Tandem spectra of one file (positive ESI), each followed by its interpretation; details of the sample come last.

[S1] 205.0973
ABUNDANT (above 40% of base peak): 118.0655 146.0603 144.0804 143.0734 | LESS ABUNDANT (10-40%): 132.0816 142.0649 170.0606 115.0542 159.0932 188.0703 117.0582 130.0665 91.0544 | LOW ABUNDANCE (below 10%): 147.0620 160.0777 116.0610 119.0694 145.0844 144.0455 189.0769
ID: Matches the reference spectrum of Tryptophan. Formula C11H12N2O2, ion [M+H]+, structure NC(Cc1c[nH]c2ccccc12)C(=O)O. A positional isomer or stereoisomer could give the same spectrum. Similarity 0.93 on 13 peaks. RT = 1.0 min.
Peak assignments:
188.0703: C11H10NO2+ (loss of NH3)
170.0606: C11H8NO+ (loss of H2O + NH3)
146.0603: C9H8NO+ (loss of C2H5NO)
144.0804: C10H10N+ (loss of CH3NO2)
143.0734: C10H9N+•
142.0649: C10H8N+ (loss of CH5NO2)
132.0816: C9H10N+ from *Cc1c[nH]c2ccccc12
118.0655: C8H8N+ from *c1c[nH]c2ccccc12
117.0582: C8H7N+•
115.0542: C9H7+ (loss of C2H6N2O2)
91.0544: C7H7+ (loss of C4H6N2O2)

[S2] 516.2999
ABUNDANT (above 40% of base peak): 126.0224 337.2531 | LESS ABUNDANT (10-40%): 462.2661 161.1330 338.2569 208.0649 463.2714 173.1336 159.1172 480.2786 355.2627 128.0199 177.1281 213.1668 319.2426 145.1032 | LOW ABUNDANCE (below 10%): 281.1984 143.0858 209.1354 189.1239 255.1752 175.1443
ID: Ion C26H46NO7S+, likely [M+H]+ of C26H45NO7S; structure open. RT = 4.0 min.
Peak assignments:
480.2786: C26H42NO5S+ (loss of 2 H2O)
463.2714: C23H43O7S+ (loss of C3H3N)
355.2627: C24H35O2+ (loss of C2H11NO5S)
337.2531: C24H33O+ (loss of C2H13NO6S)
319.2426: C24H31+ (loss of C2H15NO7S)
255.1752: C18H23O+
213.1668: C13H25S+
209.1354: C13H21S+
208.0649: C7H14NO4S+
177.1281: C12H17O+
173.1336: C13H17+
161.1330: C12H17+
159.1172: C12H15+
143.0858: C11H11+
128.0199: CH6NO6+
126.0224: C2H8NO3S+
Chance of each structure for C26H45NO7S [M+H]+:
0.30 taurohyocholic acid, CC(CCC(=O)NCCS(=O)(=O)O)C1CCC2C3C(O)C(O)C4CC(O)CCC4(C)C3CCC12C
0.05 CC(CCC(=O)NCCS(=O)(=O)O)C1CCC2C3(O)CCC4CC(O)CCC4(C)C3CC(O)C12C
0.03 CC(CCC(=O)NCCS(=O)(=O)O)C1CCC2C3CC(O)C4CC(O)CCC4(C)C3CC(O)C12C
0.62 something else

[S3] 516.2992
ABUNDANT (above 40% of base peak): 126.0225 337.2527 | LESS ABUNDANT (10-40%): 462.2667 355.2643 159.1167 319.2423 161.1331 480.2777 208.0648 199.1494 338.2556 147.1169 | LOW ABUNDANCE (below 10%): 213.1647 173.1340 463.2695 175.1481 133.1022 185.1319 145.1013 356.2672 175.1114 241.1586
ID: Ion C26H46NO7S+, likely [M+H]+ of C26H45NO7S; structure open. RT = 4.1 min.
Peak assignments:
480.2777: C26H42NO5S+ (loss of 2 H2O)
462.2667: C26H40NO4S+ (loss of 3 H2O)
355.2643: C24H35O2+ (loss of C2H11NO5S)
337.2527: C24H33O+ (loss of C2H13NO6S)
319.2423: C24H31+ (loss of C2H15NO7S)
241.1586: C17H21O+
213.1647: C16H21+
208.0648: C7H14NO4S+
199.1494: C15H19+
175.1481: C13H19+
175.1114: C12H15O+
161.1331: C12H17+
159.1167: C12H15+
147.1169: C11H15+
145.1013: C11H13+
133.1022: C10H13+
126.0225: C2H8NO3S+
Chance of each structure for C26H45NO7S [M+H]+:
0.30 taurohyocholic acid, CC(CCC(=O)NCCS(=O)(=O)O)C1CCC2C3C(O)C(O)C4CC(O)CCC4(C)C3CCC12C
0.05 CC(CCC(=O)NCCS(=O)(=O)O)C1CCC2C3(O)CCC4CC(O)CCC4(C)C3CC(O)C12C
0.03 CC(CCC(=O)NCCS(=O)(=O)O)C1CCC2C3CC(O)C4CC(O)CCC4(C)C3CC(O)C12C
0.62 something else

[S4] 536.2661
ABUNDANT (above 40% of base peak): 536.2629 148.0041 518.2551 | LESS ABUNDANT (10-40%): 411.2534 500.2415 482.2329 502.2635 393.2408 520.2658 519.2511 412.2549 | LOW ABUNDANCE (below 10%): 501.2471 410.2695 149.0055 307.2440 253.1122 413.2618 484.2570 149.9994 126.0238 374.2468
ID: [M+Na]+ of C26H43NO7S; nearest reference CC(C=CC(=O)NCCS(=O)(=O)O)C1CCC2C3C(O)C(O)C4CC(O)CCC4(C)C3CCC12C, or a close isomer. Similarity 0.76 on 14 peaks. RT = 4.1 min.
Peak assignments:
536.2629: C26H43NNaO7S+ precursor
518.2551: C26H41NNaO6S+ (loss of H2O)
149.9994: C5H5NNaOS+

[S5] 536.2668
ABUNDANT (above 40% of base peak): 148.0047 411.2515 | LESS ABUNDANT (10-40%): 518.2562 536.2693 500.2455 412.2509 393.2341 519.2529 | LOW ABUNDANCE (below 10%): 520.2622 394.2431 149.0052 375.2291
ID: The ion is C26H43NNaO7S+. Class: Steroids and steroid derivatives. RT = 4.1 min.
Peak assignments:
536.2693: C26H43NNaO7S+ precursor
518.2562: C26H41NNaO6S+ (loss of H2O)
411.2515: C24H36NaO4+ (loss of C2H7NO3S)
394.2431: C22H36NO3S+ (loss of C4H7NaO4)
393.2341: C22H35NO3S+•
148.0047: C2H7NNaO3S+

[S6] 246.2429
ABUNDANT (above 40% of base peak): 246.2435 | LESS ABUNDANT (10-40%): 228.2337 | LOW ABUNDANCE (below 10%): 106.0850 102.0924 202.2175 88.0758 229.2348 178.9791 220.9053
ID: The ion is C14H32NO2+. RT = 4.5 min.
Peak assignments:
246.2435: C14H32NO2+ precursor
228.2337: C14H30NO+ (loss of H2O)
202.2175: C12H28NO+ (loss of C2H4O)

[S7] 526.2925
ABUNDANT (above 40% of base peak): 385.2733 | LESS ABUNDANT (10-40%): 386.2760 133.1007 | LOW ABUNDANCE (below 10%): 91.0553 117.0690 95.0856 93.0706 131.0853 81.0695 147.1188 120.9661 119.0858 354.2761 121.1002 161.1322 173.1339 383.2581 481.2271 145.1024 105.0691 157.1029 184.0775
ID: Lipid: LPE 22:6 (C27H44NO7P, [M+H]+). Double-bond position and branching are not determined. RT = 6.2 min.
Peak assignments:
173.1339: C13H17+
161.1322: C12H17+
133.1007: C10H13+
131.0853: C10H11+
119.0858: C9H11+
95.0856: C7H11+
93.0706: C7H9+
91.0553: C7H7+
81.0695: C6H9+

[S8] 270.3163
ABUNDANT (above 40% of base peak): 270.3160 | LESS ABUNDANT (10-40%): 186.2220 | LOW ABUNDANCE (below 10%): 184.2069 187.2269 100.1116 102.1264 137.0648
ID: The ion is C18H40N+. Possibly formed in the source. RT = 6.2 min.
Peak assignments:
270.3160: C18H40N+ precursor
186.2220: C12H28N+ (loss of C6H12)
184.2069: C12H26N+ (loss of C6H14)
100.1116: C6H14N+ (loss of C12H26)

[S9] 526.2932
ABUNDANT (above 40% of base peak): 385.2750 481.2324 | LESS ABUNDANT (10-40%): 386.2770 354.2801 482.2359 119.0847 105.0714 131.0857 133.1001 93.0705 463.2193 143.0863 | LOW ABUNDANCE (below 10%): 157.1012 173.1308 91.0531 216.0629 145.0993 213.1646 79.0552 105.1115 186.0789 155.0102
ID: [M+H]+ of LPE 22:6, C27H44NO7P (rule-based lipid annotation). Double-bond position and branching are not determined. RT = 6.3 min.
Peak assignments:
385.2750: C25H37O3+ (loss of C2H8NO4P)
354.2801: C24H36NO+ (loss of C3H9O6P)
216.0629: C5H15NO6P+
213.1646: C16H21+
157.1012: C12H13+
155.0102: C3H8O5P+
143.0863: C11H11+
131.0857: C10H11+
93.0705: C7H9+
79.0552: C6H7+

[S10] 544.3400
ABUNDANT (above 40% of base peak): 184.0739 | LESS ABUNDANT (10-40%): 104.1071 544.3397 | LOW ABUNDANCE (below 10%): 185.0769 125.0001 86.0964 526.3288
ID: LPC 20:4, C28H50NO7P, [M+H]+; lysophosphatidylcholine by its class-specific fragments. RT = 6.3 min.
Peak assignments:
544.3397: C28H51NO7P+ precursor
526.3288: C28H49NO6P+ (loss of H2O)
184.0739: C5H15NO4P+
125.0001: C2H6O4P+
104.1071: C5H14NO+
86.0964: C5H12N+

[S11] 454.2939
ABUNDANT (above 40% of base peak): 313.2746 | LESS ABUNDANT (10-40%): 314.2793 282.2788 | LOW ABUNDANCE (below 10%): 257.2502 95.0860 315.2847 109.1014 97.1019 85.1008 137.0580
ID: Fragments are those of a lysophosphatidylethanolamine. Mass fits LPE 16:0, C21H44NO7P, as [M+H]+. Branching and the place of the chain on the backbone are not determined. RT = 6.3 min.
Peak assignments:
313.2746: C19H37O3+ (loss of C2H8NO4P)
282.2788: C18H36NO+ (loss of C3H9O6P)
109.1014: C8H13+
97.1019: C7H13+
95.0860: C7H11+
85.1008: C6H13+

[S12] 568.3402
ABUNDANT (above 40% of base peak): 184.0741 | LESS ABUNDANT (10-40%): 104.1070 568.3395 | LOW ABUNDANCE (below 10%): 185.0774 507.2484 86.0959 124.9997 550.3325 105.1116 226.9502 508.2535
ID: LPC 22:6, C30H50NO7P, [M+H]+; lysophosphatidylcholine by its class-specific fragments. Double-bond position and branching are not determined. RT = 6.3 min.
Peak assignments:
568.3395: C30H51NO7P+ precursor
550.3325: C30H49NO6P+ (loss of H2O)
184.0741: C5H15NO4P+
124.9997: C2H6O4P+
104.1070: C5H14NO+
86.0959: C5H12N+

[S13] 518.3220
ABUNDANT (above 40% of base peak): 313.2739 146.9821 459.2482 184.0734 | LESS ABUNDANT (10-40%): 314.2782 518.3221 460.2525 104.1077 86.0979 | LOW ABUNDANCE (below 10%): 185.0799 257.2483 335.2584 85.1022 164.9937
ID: Level 3: C24H50NO7P | [M+Na]+ | LPC 16:0 or isomer. The spectrum gives chain length, not branching or attachment site. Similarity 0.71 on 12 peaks. RT = 6.3 min.
Peak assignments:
518.3221: C24H50NNaO7P+ precursor
459.2482: C21H41NaO7P+ (loss of C3H9N)
313.2739: C19H37O3+
146.9821: C2H5NaO4P+
104.1077: C5H14NO+
85.1022: C6H13+

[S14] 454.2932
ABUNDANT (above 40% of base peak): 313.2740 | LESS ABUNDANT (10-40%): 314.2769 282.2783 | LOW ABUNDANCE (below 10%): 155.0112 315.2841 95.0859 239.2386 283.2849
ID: LPE 16:0, C21H44NO7P, [M+H]+; lysophosphatidylethanolamine by its class-specific fragments. RT = 6.4 min.
Peak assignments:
313.2740: C19H37O3+ (loss of C2H8NO4P)
155.0112: C3H8O5P+

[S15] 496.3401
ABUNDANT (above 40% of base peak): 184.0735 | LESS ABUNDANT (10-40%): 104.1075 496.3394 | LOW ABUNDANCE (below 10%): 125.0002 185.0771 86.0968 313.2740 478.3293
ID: Fragments are those of a lysophosphatidylcholine. Mass fits LPC 16:0, C24H50NO7P, as [M+H]+. RT = 6.5 min.
Peak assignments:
496.3394: C24H51NO7P+ precursor
313.2740: C19H37O3+ (loss of C5H14NO4P)
184.0735: C5H15NO4P+
125.0002: C2H6O4P+
104.1075: C5H14NO+
86.0968: C5H12N+

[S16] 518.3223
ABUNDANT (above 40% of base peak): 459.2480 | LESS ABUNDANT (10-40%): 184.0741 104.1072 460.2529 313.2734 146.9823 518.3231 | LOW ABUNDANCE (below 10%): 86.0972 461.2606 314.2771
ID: C24H50NO7P, [M+Na]+: LPC 16:0 or an isomer (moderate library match). Branching and the place of the chain on the backbone are not determined. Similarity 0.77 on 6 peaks. RT = 6.5 min.
Peak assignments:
518.3231: C24H50NNaO7P+ precursor
459.2480: C21H41NaO7P+ (loss of C3H9N)
313.2734: C19H37O3+
146.9823: C2H5NaO4P+
104.1072: C5H14NO+
86.0972: C5H12N+

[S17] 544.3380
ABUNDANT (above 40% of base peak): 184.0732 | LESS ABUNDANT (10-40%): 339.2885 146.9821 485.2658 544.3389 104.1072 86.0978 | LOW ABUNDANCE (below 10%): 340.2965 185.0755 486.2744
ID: The ion is C26H52NNaO7P+. RT = 6.5 min.
Peak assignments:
544.3389: C26H52NNaO7P+ precursor
485.2658: C23H43NaO7P+ (loss of C3H9N)
339.2885: C19H40NaO3+
146.9821: C2H5NaO4P+
104.1072: C5H14NO+

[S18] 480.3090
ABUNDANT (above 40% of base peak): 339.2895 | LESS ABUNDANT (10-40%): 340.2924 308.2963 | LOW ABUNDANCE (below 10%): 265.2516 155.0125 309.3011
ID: Fragments are those of a lysophosphatidylethanolamine. Mass fits LPE 18:1, C23H46NO7P, as [M+H]+. RT = 6.6 min.
Peak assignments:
339.2895: C21H39O3+ (loss of C2H8NO4P)
308.2963: C20H38NO+ (loss of C3H9O6P)

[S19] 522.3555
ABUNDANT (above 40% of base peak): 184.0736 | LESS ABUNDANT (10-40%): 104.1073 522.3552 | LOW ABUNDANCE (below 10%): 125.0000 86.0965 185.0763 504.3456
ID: Lipid: LPC 18:1 (C26H52NO7P, [M+H]+). RT = 6.6 min.
Peak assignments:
522.3552: C26H53NO7P+ precursor
504.3456: C26H51NO6P+ (loss of H2O)
184.0736: C5H15NO4P+
125.0000: C2H6O4P+
104.1073: C5H14NO+
86.0965: C5H12N+

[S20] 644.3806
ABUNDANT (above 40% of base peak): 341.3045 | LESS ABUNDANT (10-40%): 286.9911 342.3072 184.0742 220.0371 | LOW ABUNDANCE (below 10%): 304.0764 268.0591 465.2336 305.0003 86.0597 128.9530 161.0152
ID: Ion C29H59NO12P+, likely [M+H]+ of C29H58NO12P; structure open. RT = 6.7 min.
Peak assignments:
341.3045: C21H41O3+
268.0591: C8H15NO7P+
220.0371: C7H11NO5P+
184.0742: C5H15NO4P+
86.0597: C4H8NO+
Chance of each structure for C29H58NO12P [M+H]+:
0.16 CCCCCCCCCCCCCCCCCC(=O)OCC(O)COP(=O)(O)OCCNCC1(O)OCC(O)C(O)C1O
0.13 CCCCCCCCCCCCCCCCCC(=O)OC(CO)COP(=O)(O)OCCNCC1(O)OCC(O)C(O)C1O
0.71 something else

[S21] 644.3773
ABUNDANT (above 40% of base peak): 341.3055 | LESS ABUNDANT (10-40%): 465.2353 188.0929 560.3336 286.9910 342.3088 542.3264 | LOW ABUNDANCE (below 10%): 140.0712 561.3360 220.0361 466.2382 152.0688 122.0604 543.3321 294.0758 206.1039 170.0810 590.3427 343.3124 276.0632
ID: Ion C29H59NO12P+, likely [M+H]+ of C29H58NO12P; structure open. RT = 6.8 min.
Peak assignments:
543.3321: C25H52O10P+ (loss of C4H7NO2)
542.3264: C28H49NO7P+ (loss of CH10O5)
341.3055: C21H41O3+
206.1039: C8H16NO5+
188.0929: C8H14NO4+
170.0810: C8H12NO3+
140.0712: C7H10NO2+
122.0604: C7H8NO+
Chance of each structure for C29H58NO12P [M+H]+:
0.32 CCCCCCCCCCCCCCCCCC(=O)OCC(O)COP(=O)(O)OCCNCC1(O)OCC(O)C(O)C1O
0.17 CCCCCCCCCCCCCCCCCC(=O)OC(CO)COP(=O)(O)OCCNCC1(O)OCC(O)C(O)C1O
0.51 something else

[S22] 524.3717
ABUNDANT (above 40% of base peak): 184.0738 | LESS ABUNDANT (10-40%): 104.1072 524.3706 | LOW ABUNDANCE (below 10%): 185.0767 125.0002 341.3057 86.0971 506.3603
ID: Lipid: LPC 18:0 (C26H54NO7P, [M+H]+). The spectrum gives chain length, not branching or attachment site. RT = 7.1 min.
Peak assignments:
524.3706: C26H55NO7P+ precursor
506.3603: C26H53NO6P+ (loss of H2O)
341.3057: C21H41O3+ (loss of C5H14NO4P)
184.0738: C5H15NO4P+
125.0002: C2H6O4P+
104.1072: C5H14NO+
86.0971: C5H12N+

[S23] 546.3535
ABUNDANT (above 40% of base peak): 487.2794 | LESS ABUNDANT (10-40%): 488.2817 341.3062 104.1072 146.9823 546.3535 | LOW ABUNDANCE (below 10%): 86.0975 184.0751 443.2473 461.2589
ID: LPC 18:0, C26H54NO7P, [M+Na]+ (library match). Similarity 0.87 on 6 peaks. RT = 7.1 min.
Peak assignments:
546.3535: C26H54NNaO7P+ precursor
487.2794: C23H45NaO7P+ (loss of C3H9N)
341.3062: C21H41O3+
146.9823: C2H5NaO4P+
104.1072: C5H14NO+
86.0975: C5H12N+

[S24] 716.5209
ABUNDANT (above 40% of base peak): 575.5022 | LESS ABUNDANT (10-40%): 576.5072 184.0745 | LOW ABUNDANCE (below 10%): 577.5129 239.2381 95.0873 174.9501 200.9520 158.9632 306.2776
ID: The ion is C39H75NO8P+. Class: Glycerophospholipids. RT = 8.0 min.
Peak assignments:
575.5022: C37H67O4+ (loss of C2H8NO4P)
239.2381: C16H31O+
184.0745: C5H15NO4P+

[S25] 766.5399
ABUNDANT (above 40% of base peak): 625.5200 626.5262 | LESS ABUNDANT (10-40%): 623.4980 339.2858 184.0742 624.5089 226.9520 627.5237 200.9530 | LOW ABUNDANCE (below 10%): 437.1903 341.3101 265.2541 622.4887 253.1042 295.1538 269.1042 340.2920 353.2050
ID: The ion is C43H77NO8P+. Class: Glycerophospholipids. RT = 8.0 min.
Peak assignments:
625.5200: C41H69O4+ (loss of C2H8NO4P)
295.1538: C16H23O5+
265.2541: C18H33O+
184.0742: C5H15NO4P+

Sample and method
Organism: Mus musculus
MS platform: maXis
Preparation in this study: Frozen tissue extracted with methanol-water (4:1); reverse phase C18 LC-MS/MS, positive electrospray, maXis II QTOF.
Run details: latitude and longitude as deposited: 32.88 N, 117.23 W; method: C18 reverse phase, ESI positive, maXis II; material: liver; medium: protein restricted; extract: methanol-water (4:1); sex: female; treatment: gavage of labeled Tyr-CA
Data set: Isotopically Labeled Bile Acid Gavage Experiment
